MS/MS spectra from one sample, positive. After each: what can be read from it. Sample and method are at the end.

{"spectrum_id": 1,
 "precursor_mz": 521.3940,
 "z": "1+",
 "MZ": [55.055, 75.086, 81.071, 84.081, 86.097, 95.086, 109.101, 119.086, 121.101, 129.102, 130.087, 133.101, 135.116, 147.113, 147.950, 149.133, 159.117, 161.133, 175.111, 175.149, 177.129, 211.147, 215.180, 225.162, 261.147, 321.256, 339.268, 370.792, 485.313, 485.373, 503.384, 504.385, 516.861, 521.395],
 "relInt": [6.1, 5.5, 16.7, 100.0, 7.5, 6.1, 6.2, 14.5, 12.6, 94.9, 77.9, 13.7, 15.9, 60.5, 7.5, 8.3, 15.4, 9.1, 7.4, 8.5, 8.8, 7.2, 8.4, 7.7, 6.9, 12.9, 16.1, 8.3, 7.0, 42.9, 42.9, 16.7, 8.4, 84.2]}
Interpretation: C30H53N2O5+; most likely C30H52N2O5 as [M+H]+. No structure assigned. Likely class: Steroids and steroid derivatives. RT 241 s.
Assigned peaks: 55.055 C4H7+; 81.071 C6H9+; 84.081 C5H10N+; 86.097 C5H12N+; 95.086 C7H11+; 109.101 C8H13+; 119.086 C9H11+; 121.101 C9H13+; 129.102 C6H13N2O+; 130.087 C6H12NO2+; 133.101 C10H13+; 135.116 C10H15+; 147.113 C6H15N2O2+; 149.133 C11H17+; 159.117 C12H15+; 161.133 C12H17+; 175.111 C12H15O+; 175.149 C13H19+; 215.180 C16H23+; 485.373 C30H49N2O3+ (2 H2O lost); 503.384 C30H51N2O4+ (H2O lost); 521.395 precursor

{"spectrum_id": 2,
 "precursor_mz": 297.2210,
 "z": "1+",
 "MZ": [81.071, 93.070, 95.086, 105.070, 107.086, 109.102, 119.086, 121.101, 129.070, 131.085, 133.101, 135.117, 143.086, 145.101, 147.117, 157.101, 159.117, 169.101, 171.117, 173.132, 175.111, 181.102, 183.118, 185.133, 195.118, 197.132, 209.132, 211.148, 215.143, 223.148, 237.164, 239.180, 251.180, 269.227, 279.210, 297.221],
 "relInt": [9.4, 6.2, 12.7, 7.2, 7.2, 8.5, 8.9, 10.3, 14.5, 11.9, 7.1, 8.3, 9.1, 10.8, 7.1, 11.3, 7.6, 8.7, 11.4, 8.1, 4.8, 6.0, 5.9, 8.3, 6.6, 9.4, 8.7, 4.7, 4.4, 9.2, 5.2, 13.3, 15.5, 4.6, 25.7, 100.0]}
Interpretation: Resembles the [M+H-2H2O]+ spectrum of 7-hydroxy-10-(hydroxymethyl)-4,8,11,15-tetramethylbicyclo[11.2.0]pentadeca-4,8,14-trien-6-one (CC1=CC(=O)C(O)C(C)=CC(CO)C(C)CC2C=C(C)C2CC1, m/z 283.2056); the precursor differs by +CH2. 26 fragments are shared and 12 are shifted. That gives C21H29O+. Suggests one more CH2 (methylated form or homolog). The formula is firmer than the structure. RT 260 s.
Assigned peaks: 81.071 C6H9+; 93.070 C7H9+; 95.086 C7H11+; 105.070 C8H9+; 107.086 C8H11+; 109.102 C8H13+; 119.086 C9H11+; 121.101 C9H13+; 131.085 C10H11+; 133.101 C10H13+; 135.117 C10H15+; 145.101 C11H13+; 147.117 C11H15+; 157.101 C12H13+; 159.117 C12H15+; 169.101 C13H13+; 171.117 C13H15+; 173.132 C13H17+; 175.111 C12H15O+; 181.102 C14H13+; 183.118 C14H15+; 185.133 C14H17+; 195.118 C15H15+; 197.132 C15H17+; 209.132 C16H17+ (C5H12O lost); 211.148 C16H19+ (C5H10O lost); 215.143 C15H19O+ (C6H10 lost); 223.148 C17H19+ (C4H10O lost); 237.164 C18H21+ (C3H8O lost); 239.180 C18H23+ (C3H6O lost); 251.180 C19H23+ (C2H6O lost); 269.227 C20H29+ (CO lost); 279.210 C21H27+ (H2O lost); 297.221 precursor

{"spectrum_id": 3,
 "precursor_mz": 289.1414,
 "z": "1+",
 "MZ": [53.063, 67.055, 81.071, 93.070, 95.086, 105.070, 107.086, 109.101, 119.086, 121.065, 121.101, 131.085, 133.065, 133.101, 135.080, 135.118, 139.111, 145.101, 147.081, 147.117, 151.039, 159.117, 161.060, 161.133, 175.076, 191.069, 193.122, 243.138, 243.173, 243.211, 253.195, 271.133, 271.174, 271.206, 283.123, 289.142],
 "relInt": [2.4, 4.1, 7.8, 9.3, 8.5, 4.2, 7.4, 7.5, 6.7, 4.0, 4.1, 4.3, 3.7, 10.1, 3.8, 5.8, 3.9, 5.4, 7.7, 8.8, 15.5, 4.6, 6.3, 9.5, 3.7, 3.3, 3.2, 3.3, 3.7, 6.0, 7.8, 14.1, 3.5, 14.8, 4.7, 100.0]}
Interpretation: Ion formula C15H22NaO4+; adduct and structure open. This ion alone may not settle the call. RT 270 s.
Assigned peaks: 67.055 C5H7+; 81.071 C6H9+; 93.070 C7H9+; 95.086 C7H11+; 105.070 C8H9+; 107.086 C8H11+; 109.101 C8H13+; 119.086 C9H11+; 121.065 C8H9O+; 121.101 C9H13+; 131.085 C10H11+; 133.065 C9H9O+; 133.101 C10H13+; 135.080 C9H11O+; 135.118 C10H15+; 139.111 C9H15O+; 145.101 C11H13+; 147.081 C10H11O+; 147.117 C11H15+; 151.039 C8H7O3+; 159.117 C12H15+; 161.060 C10H9O2+; 161.133 C12H17+; 175.076 C11H11O2+; 191.069 C9H12NaO3+ (C6H10O lost); 289.142 precursor

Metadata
Organism: Rattus norvegicus
Acquired on: Q Exactive
Latitude and longitude as deposited: 42.06 N, 87.67 W
Time: time point 2
Material: feces
Method: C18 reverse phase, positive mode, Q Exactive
Strain: Sprague Dawley
Treatment: prebiotic diet (GOS and polydextrose)
Extract: methanol-water methanol-water (1:1)
Title: ONR Primary - Stool and Plasma
Repository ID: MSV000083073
